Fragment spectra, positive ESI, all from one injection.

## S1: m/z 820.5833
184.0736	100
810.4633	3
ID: Precursor ion composition C47H83NO8P+; no structure assigned.
Assigned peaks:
  184.0736 C5H15NO4P+

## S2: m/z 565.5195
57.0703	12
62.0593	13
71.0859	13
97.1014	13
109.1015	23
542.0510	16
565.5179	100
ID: The ion is C36H69O4+.
Assigned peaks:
  57.0703 C4H9+
  71.0859 C5H11+
  97.1014 C7H13+
  109.1015 C8H13+
  565.5179 precursor

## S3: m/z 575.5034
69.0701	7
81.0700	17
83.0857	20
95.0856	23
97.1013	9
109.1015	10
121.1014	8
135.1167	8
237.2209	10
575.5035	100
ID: The ion is C37H67O4+.
Assigned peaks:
  69.0701 C5H9+
  81.0700 C6H9+
  83.0857 C6H11+
  95.0856 C7H11+
  97.1013 C7H13+
  109.1015 C8H13+
  121.1014 C9H13+
  135.1167 C10H15+
  237.2209 C16H29O+
  575.5035 precursor

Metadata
Sample origin: Homo sapiens
Instrument: Thermo Q Exactive Orbitrap
Preparation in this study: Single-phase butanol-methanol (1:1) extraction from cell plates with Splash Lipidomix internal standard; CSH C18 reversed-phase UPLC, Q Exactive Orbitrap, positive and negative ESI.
Extract: butanol-methanol (1:1)
Material: LNCaP AI cells
Strain: LNCaP AI
Method: positive polarity, reversed-phase C18
Sample: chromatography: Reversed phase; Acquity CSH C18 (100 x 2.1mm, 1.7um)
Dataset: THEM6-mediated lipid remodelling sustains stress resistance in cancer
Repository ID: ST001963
